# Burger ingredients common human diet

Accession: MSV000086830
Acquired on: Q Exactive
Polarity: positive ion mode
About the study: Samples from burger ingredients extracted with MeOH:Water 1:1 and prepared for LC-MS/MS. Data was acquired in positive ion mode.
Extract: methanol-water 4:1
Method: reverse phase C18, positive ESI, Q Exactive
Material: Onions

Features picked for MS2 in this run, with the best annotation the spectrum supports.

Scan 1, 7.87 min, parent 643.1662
strong (>30%): 303.0501 [C15H11O7+] 179.0703 [C10H11O3+] 137.0598 [C8H9O2+]
weak (<5%): 335.0449 334.2482 197.9616 111.9689 109.0898 109.0292 [C6H5O2+] 97.0288 81.0340
Call: Composition C31H31O15+; not identified further. Likely class: Flavonoids. Estimated probability 0.97.

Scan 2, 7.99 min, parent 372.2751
strong (>30%): 336.2543 [C20H34NO3+ (2 H2O lost)] 272.1859 [C14H26NO4+] 254.1752 [C14H24NO3+] 236.1647 62.0605 [C2H8NO+]
medium (5-30%): 318.2436 [C20H32NO2+ (3 H2O lost)] 240.1594 [C13H22NO3+] 222.1493 212.1653 [C12H22NO2+] 197.0124 196.9929 194.9969 194.1538 [C12H20NO+] 175.1116 [C12H15O+] 147.1166 [C11H15+] 135.0807 [C9H11O+] 133.1015 [C10H13+] 125.0962 [C8H13O+] 113.0419 95.0492 [C6H7O+] 93.0701 [C7H9+] 91.0545 [C7H7+]
Call: Ion C20H38NO5+, likely [M+H]+ of C20H37NO5; structure open. Estimated probability 0.93.

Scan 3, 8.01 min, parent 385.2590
strong (>30%): 385.2591 [C21H37O6+ precursor] 293.2116 [C18H29O3+ (C3H8O3 lost)] 255.0662 211.1331 [C12H19O3+] 193.1227 [C12H17O2+] 125.0964 [C8H13O+] 95.0493 [C6H7O+] 83.0858 [C6H11+] 81.0337 [C5H5O+]
medium (5-30%): 275.2015 [C18H27O2+] 163.1120 [C11H15O+] 157.1015 [C12H13+] 147.1169 [C11H15+] 119.0855 [C9H11+] 107.0855 [C8H11+] 97.1012 [C7H13+] 91.0544 [C7H7+] 85.0285 [C4H5O2+] 81.0702 [C6H9+] 71.0859 [C5H11+] 67.0546 [C5H7+] 55.0548 [C4H7+]
Call: Composition C21H37O6+; not identified further. Estimated probability 0.98.

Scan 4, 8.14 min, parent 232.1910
strong (>30%): 149.1325 [C11H17+ (CH9NO3 lost)] 107.0859 [C8H11+] 97.0650 [C6H9O+] 95.0857 [C7H11+] 93.0701 [C7H9+] 83.0858 [C6H11+] 81.0702 [C6H9+] 72.0448 [C3H6NO+] 69.0703 [C5H9+] 57.0705 [C4H9+] 55.0548 [C4H7+]
medium (5-30%): 142.1235 [C8H16NO+ (C4H10O2 lost)] 128.1070 [C7H14NO+] 121.1013 [C9H13+] 114.0916 [C6H12NO+] 111.0806 [C7H11O+] 109.1014 [C8H13+] 100.0758 [C5H10NO+] 97.1014 [C7H13+] 86.0602 [C4H8NO+] 67.0546 [C5H7+] 60.0450 [C2H6NO+]
Call: Composition C12H26NO3+; not identified further. Estimated probability 0.91.

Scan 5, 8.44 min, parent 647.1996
strong (>30%): 303.0504 [C15H11O7+] 165.0912 [C10H13O2+] 137.0963 [C9H13O+]
medium (5-30%): 109.1013 [C8H13+] 109.0285 [C6H5O2+]
weak (<5%): 415.8998 403.2686 334.0845 327.1434 309.1329 [C16H21O6+] 183.1019 155.1068 [C9H15O2+] 127.0391 95.0851 81.0340 [C5H5O+] 67.0548
Call: Composition C31H35O15+; not identified further. Likely class: Flavonoids. Estimated probability 0.97.

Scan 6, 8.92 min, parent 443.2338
strong (>30%): 443.2334 [C28H31N2O3+ precursor]
medium (5-30%): 117.1388 [C6H17N2+] 100.1123 [C6H14N+]
weak (<5%): 399.1725 368.1747 350.8502 104.1161 102.0202 72.0810 [C4H10N+]
Call: Composition C28H31N2O3+; not identified further. Estimated probability 0.97.

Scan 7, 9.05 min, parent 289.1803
strong (>30%): 289.1797 [C18H25O3+ precursor] 271.1691 [C18H23O2+ (H2O lost)] 159.0806 [C11H11O+] 119.0857 [C9H11+]
medium (5-30%): 253.1590 [C18H21O+ (2 H2O lost)] 233.1545 [C15H21O2+ (C3H4O lost)] 189.1269 [C13H17O+] 175.0756 [C11H11O2+] 173.0963 [C12H13O+] 161.0962 [C11H13O+] 147.0809 [C10H11O+] 135.0805 [C9H11O+] 107.0857 [C8H11+] 97.1012 [C7H13+] 93.0700 [C7H9+] 83.0859 [C6H11+]
weak (<5%): 145.1015 [C11H13+] 131.0861 [C10H11+] 121.1015 [C9H13+] 79.0546 [C6H7+] 67.0546 [C5H7+] 57.0341 [C3H5O+]
Call: Composition C18H25O3+; not identified further. Estimated probability 1.00.

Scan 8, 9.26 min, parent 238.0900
strong (>30%): 238.0901 [C12H16NO2S+ precursor] 192.0843 [C11H14NS+ (CH2O2 lost)] 165.0787 [C9H11NO2+•] 159.1048 [C11H13N+•]
medium (5-30%): 220.0799 [C12H14NOS+ (H2O lost)] 205.1092 204.1019 [C12H14NO2+ (H2S lost)] 194.0998 [C11H16NS+ (CO2 lost)] 192.1011 164.0707 [C9H10NO2+ (C3H6S lost)] 160.1123 [C11H14N+ (CH2O2S lost)] 151.0580 [C9H11S+ (C3H5NO2 lost)] 148.1125 [C10H14N+ (C2H2O2S lost)] 99.0265 [C5H7S+]
weak (<5%): 191.0931 177.0598 150.0868 146.0967 145.0889 126.0374 119.0858 94.0654 [C6H8N+]
Call: Composition C12H16NO2S+; not identified further. Estimated probability 0.91.

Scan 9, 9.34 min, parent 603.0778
strong (>30%): 313.0344 [C16H9O7+] 303.0503 [C15H11O7+] 302.0422 [C15H10O7+•] 273.0396 [C14H9O6+]
medium (5-30%): 301.0347 [C15H9O7+] 285.0402 [C15H9O6+] 245.0453 [C13H9O5+] 153.0188 [C7H5O4+]
weak (<5%): 603.0746 [C30H19O14+ precursor] 517.3635 275.0558 274.0474 217.0504 137.0234
Call: Composition C30H19O14+; not identified further. Likely class: Flavonoids. Estimated probability 0.99.

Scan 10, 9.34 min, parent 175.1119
strong (>30%): 175.1120 [C12H15O+ precursor]
medium (5-30%): 157.1015 [C12H13+ (H2O lost)] 147.1166 [C11H15+ (CO lost)] 147.0805 [C10H11O+ (C2H4 lost)] 133.1013 [C10H13+ (C2H2O lost)] 133.0649 [C9H9O+ (C3H6 lost)] 131.0857 [C10H11+ (C2H4O lost)] 129.0700 [C10H9+ (C2H6O lost)] 119.0857 [C9H11+ (C3H4O lost)] 117.0700 [C9H9+ (C3H6O lost)] 105.0700 [C8H9+ (C4H6O lost)] 91.0543 [C7H7+ (C5H8O lost)]
weak (<5%): 161.0676 151.9399 142.0775 [C11H10+•] 111.0269 109.0648 [C7H9O+ (C5H6 lost)] 107.0497 [C7H7O+ (C5H8 lost)] 93.0702 [C7H9+ (C5H6O lost)] 81.0701 [C6H9+ (C6H6O lost)] 79.0546 [C6H7+ (C6H8O lost)] 67.0546 [C5H7+]
Call: Composition C12H15O+; not identified further. Estimated probability 1.00.

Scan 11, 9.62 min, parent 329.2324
strong (>30%): 293.2119 [C18H29O3+ (2 H2O lost)] 173.1174 157.1227 155.1067 [C9H15O2+] 125.0962 [C8H13O+] 121.1014 [C9H13+] 109.1013 [C8H13+] 95.0856 [C7H11+] 81.0701 [C6H9+] 67.0547 [C5H7+]
medium (5-30%): 211.1331 151.1120 139.1115 [C9H15O+] 119.0857 [C9H11+] 107.0856 [C8H11+] 97.1013 [C7H13+] 93.0701 [C7H9+] 83.0494 [C5H7O+] 79.0544 [C6H7+] 69.0702 [C5H9+] 55.0548 [C4H7+] 55.0183 [C3H3O+]
Call: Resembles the [M+H]+ spectrum of FA 18:2;O (m/z 297.2424); the precursor differs by +O2. Formula C18H32O5, [M+H]+. Treat the relationship as a lead only.

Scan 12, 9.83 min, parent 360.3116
strong (>30%): 324.2904 [C20H38NO2+ (2 H2O lost)] 62.0606 [C2H8NO+]
medium (5-30%): 342.3008 [C20H40NO3+ (H2O lost)] 325.2740 [C20H37O3+ (H2O + NH3 lost)] 113.0425 97.1013 [C7H13+] 95.0858 [C7H11+] 81.0702 [C6H9+] 69.0704 [C5H9+]
weak (<5%): 165.1297 123.1165 119.0854 114.0455 109.1016 [C8H13+] 104.9829 83.0856 78.9615 71.0859 57.0705
Call: Ion C20H42NO4+, likely [M+H]+ of C20H41NO4; structure open. Estimated probability 0.99.
Possible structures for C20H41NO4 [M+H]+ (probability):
9,10-dihydroxy-N-(2-hydroxyethyl)octadecanamide, CCCCCCCCC(O)C(O)CCCCCCCC(=O)NCCO, p=11%
not listed, p=89%

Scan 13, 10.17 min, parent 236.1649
strong (>30%): 190.1593 [C13H20N+ (CH2O2 lost)] 121.0888 [C8H11N+•]
medium (5-30%): 236.1649 [C14H22NO2+ precursor] 134.0966 [C9H12N+] 122.0967 [C8H12N+]
weak (<5%): 148.1125
Call: Ion C14H22NO2+, likely [M+H]+ of C14H21NO2; structure open. Estimated probability 1.00.
Possible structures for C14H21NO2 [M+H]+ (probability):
2-(2,6-dimethylanilino)-4-methylpentanoic acid, Cc1cccc(C)c1NC(CC(C)C)C(=O)O, p=11%
2-(3,5-dimethylanilino)-4-methylpentanoic acid, Cc1cc(C)cc(NC(CC(C)C)C(=O)O)c1, p=6%
not listed, p=83%

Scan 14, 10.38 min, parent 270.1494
strong (>30%): 270.1493 [C17H20NO2+ precursor] 224.1438 [C16H18N+ (CH2O2 lost)]
medium (5-30%): 146.0967 [C10H12N+] 134.0966 [C9H12N+] 131.0494 [C9H7O+] 122.0968 [C8H12N+] 121.0888 [C8H11N+•] 103.0544 [C8H7+]
weak (<5%): 149.0433 107.0496
Call: Ion C17H20NO2+, likely [M+H]+ of C17H19NO2; structure open. Likely class: Carboxylic acids and derivatives. Estimated probability 1.00.
Possible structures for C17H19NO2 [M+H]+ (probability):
Cc1cc(C)cc(NC(Cc2ccccc2)C(=O)O)c1 (in silico), p=12%
2-(3,4-dimethylanilino)-3-phenylpropanoic acid, Cc1ccc(NC(Cc2ccccc2)C(=O)O)cc1C, p=3%
2-(2,6-dimethylanilino)-3-phenylpropanoic acid, Cc1cccc(C)c1NC(Cc1ccccc1)C(=O)O, p=3%
not listed, p=82%

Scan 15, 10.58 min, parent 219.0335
strong (>30%): 145.0142 [C6H9S2+ (C3H6S lost)] 113.0421 [C6H9S+]
medium (5-30%): 114.0499 112.0343
weak (<5%): 219.0330 [C9H15S3+ precursor] 99.0264 73.0110
Call: Composition C9H15S3+; not identified further. Estimated probability 0.98.
Possible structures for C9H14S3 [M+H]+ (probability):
2-[(prop-2-enyldisulfanyl)methyl]-3,4-dihydro-2H-thiopyran, C=CCSSCC1CCC=CS1, p=10%
3-[(prop-2-enyldisulfanyl)methyl]-3,4-dihydro-2H-thiopyran, C=CCSSCC1CC=CSC1, p=4%
not listed, p=86%

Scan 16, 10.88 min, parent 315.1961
strong (>30%): 315.1962 [C20H27O3+ precursor] 187.1120 [C13H15O+]
medium (5-30%): 269.1909 [C19H25O+ (CH2O2 lost)] 227.1437 [C16H19O+ (C4H8O2 lost)] 199.1124 [C14H15O+] 113.0421 85.1014
weak (<5%): 279.2320 255.2322 213.1275 [C15H17O+] 171.0809 [C12H11O+] 147.0806 [C10H11O+] 145.0651 [C10H9O+] 133.1014 131.0852 [C10H11+] 113.0960 95.0855 81.0702 73.0111 69.0704 67.0546 57.0704
Call: Level 3: C20H26O3 | [M+H]+ | 1,4a-dimethyl-9-oxo-7-propan-2-yl-3,4,10,10a-tetrahydro-2H-phenanthrene-1-carboxylic acid or isomer | CC(C)c1ccc2c(c1)C(=O)CC1C(C)(C(=O)O)CCCC21C

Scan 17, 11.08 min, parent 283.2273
strong (>30%): 283.2276 [C17H31O3+ precursor] 223.2059 [C15H27O+ (C2H4O2 lost)] 109.1013 [C8H13+] 95.0856 [C7H11+] 83.0858 [C6H11+] 81.0702 [C6H9+] 67.0547 [C5H7+] 57.0705 [C4H9+]
medium (5-30%): 247.2424 183.1744 [C12H23O+] 149.1330 [C11H17+] 135.1170 [C10H15+] 123.1168 [C9H15+] 121.1014 [C9H13+] 113.0421 107.0857 [C8H11+] 97.1013 [C7H13+] 93.0700 [C7H9+] 85.1014 [C6H13+] 71.0859 [C5H11+] 69.0703 [C5H9+] 55.0548 [C4H7+]
Call: Composition C17H31O3+; not identified further. Estimated probability 0.99.

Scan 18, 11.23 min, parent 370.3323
strong (>30%): 335.2950 [C22H39O2+ (H2O + NH3 lost)] 214.1804 [C12H24NO2+] 109.1013 [C8H13+] 95.0857 [C7H11+] 81.0702 [C6H9+] 67.0547 [C5H7+]
medium (5-30%): 352.3206 [C22H42NO2+ (H2O lost)] 317.2841 [C22H37O+ (2 H2O + NH3 lost)] 179.1433 [C12H19O+] 175.1485 [C13H19+] 161.1326 [C12H17+] 137.1326 [C10H17+] 135.1170 [C10H15+] 133.1014 [C10H13+] 123.1170 [C9H15+] 121.1013 [C9H13+] 107.0858 [C8H11+] 97.1015 [C7H13+] 83.0856 [C6H11+] 71.0860 [C5H11+] 69.0703 [C5H9+] 57.0704 [C4H9+]
Call: Composition C22H44NO3+; not identified further. Estimated probability 0.99.

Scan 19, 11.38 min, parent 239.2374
strong (>30%): 239.2370 [C16H31O+ precursor] 109.1013 [C8H13+] 95.0856 [C7H11+] 83.0857 [C6H11+] 81.0702 [C6H9+] 71.0495 [C4H7O+] 67.0546 [C5H7+] 57.0704 [C4H9+]
medium (5-30%): 183.1749 [C12H23O+ (C4H8 lost)] 144.0035 139.9851 137.1340 129.8607 123.1170 [C9H15+] 115.9639 97.1014 [C7H13+] 85.1014 [C6H13+] 85.0651 [C5H9O+] 71.0859 [C5H11+] 69.0703 [C5H9+] 55.0548 [C4H7+]
Call: Composition C16H31O+; not identified further. Likely class: Fatty Acyls. Estimated probability 1.00.

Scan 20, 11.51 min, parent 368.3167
strong (>30%): 333.2792 [C22H37O2+ (H2O + NH3 lost)] 226.1805 [C13H24NO2+] 175.1483 [C13H19+] 109.1014 [C8H13+] 95.0857 [C7H11+] 93.0701 [C7H9+] 81.0702 [C6H9+] 71.0860 [C5H11+] 69.0703 [C5H9+] 67.0547 [C5H7+] 57.0705 [C4H9+]
medium (5-30%): 211.1691 [C13H23O2+] 193.1588 [C13H21O+] 180.1747 [C12H22N+] 163.1486 [C12H19+] 141.1274 [C9H17O+] 135.1168 [C10H15+] 123.1169 [C9H15+] 121.1015 [C9H13+] 107.0858 [C8H11+] 97.1013 [C7H13+] 83.0859 [C6H11+]
Call: Ion C22H42NO3+, likely [M+H]+ of C22H41NO3; structure open. Estimated probability 0.76.

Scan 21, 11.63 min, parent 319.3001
strong (>30%): 319.3001 [C22H39O+ precursor] 109.1013 [C8H13+] 95.0856 [C7H11+] 81.0702 [C6H9+] 67.0547 [C5H7+]
medium (5-30%): 301.2891 [C22H37+ (H2O lost)] 151.1482 [C11H19+] 137.1324 [C10H17+] 135.1163 [C10H15+] 133.1012 [C10H13+] 123.1168 [C9H15+] 121.1011 [C9H13+] 119.0853 [C9H11+] 107.0856 [C8H11+] 97.1013 [C7H13+] 93.0700 [C7H9+] 91.0546 [C7H7+] 83.0857 [C6H11+] 71.0860 [C5H11+] 69.0703 [C5H9+] 57.0704 [C4H9+] 55.0548 [C4H7+]
Call: Composition C22H39O+; not identified further. Estimated probability 1.00.

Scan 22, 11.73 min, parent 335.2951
strong (>30%): 335.2943 [C22H39O2+ precursor] 123.1172 [C9H15+] 109.1015 [C8H13+] 95.0857 [C7H11+] 81.0702 [C6H9+] 67.0547 [C5H7+]
medium (5-30%): 317.2843 [C22H37O+ (H2O lost)] 161.1327 [C12H17+] 151.1483 [C11H19+] 137.1327 [C10H17+] 135.1171 [C10H15+] 133.1012 [C10H13+] 121.1015 [C9H13+] 111.1170 [C8H15+] 107.0856 [C8H11+] 97.1013 [C7H13+] 93.0699 [C7H9+] 83.0858 [C6H11+] 71.0859 [C5H11+] 69.0704 [C5H9+] 57.0706 [C4H9+] 55.0548 [C4H7+]
Call: Composition C22H39O2+; not identified further. Likely class: Fatty Acyls. Estimated probability 1.00.

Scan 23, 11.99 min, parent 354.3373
strong (>30%): 319.2997 [C22H39O+ (H2O + NH3 lost)] 111.1168 [C8H15+] 109.1014 [C8H13+] 97.1013 [C7H13+] 95.0856 [C7H11+] 83.0858 [C6H11+] 81.0702 [C6H9+] 69.0704 [C5H9+] 57.0705 [C4H9+] 55.0549 [C4H7+]
medium (5-30%): 354.3375 [C22H44NO2+ precursor] 336.3264 301.2892 175.1484 147.1172 135.1170 [C10H15+] 133.1014 125.1327 [C9H17+] 123.1172 [C9H15+] 121.1011 [C9H13+] 71.0860 [C5H11+] 67.0547 [C5H7+]
Call: Level 3: related to FA 22:1 amide, with +O (+15.9949 Da). Ion C22H44NO2+, neutral C22H43NO2. Likely change: an extra oxygen (hydroxylated or oxidized form). Treat the relationship as a lead only.

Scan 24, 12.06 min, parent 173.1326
strong (>30%): 173.1327 [C13H17+ precursor] 131.0857 [C10H11+ (C3H6 lost)] 100.1122
medium (5-30%): 145.1014 [C11H13+ (C2H4 lost)] 128.1434 117.0702 [C9H9+ (C4H8 lost)] 105.0701 [C8H9+ (C5H8 lost)] 90.9768
weak (<5%): 95.0858 [C7H11+ (C6H6 lost)] 91.0542 [C7H7+ (C6H10 lost)] 79.0546 [C6H7+ (C7H10 lost)] 50.9920
Call: Composition C13H17+; not identified further. Estimated probability 0.98.

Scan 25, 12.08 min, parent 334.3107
strong (>30%): 334.3106 [C22H40NO+ precursor] 317.2844 [C22H37O+ (NH3 lost)] 123.1171 [C9H15+] 121.1016 [C9H13+] 109.1015 [C8H13+] 95.0857 [C7H11+] 81.0702 [C6H9+] 67.0546 [C5H7+]
medium (5-30%): 299.2732 [C22H35+ (H2O + NH3 lost)] 207.1727 161.1324 [C12H17+] 149.1329 [C11H17+] 137.1328 [C10H17+] 135.1168 [C10H15+] 133.1017 [C10H13+] 119.0859 [C9H11+] 107.0858 [C8H11+] 97.1013 [C7H13+] 93.0700 [C7H9+] 83.0858 [C6H11+] 79.0545 [C6H7+] 69.0704 [C5H9+]
Call: Composition C22H40NO+; not identified further. Likely class: Fatty Acyls. Estimated probability 1.00.
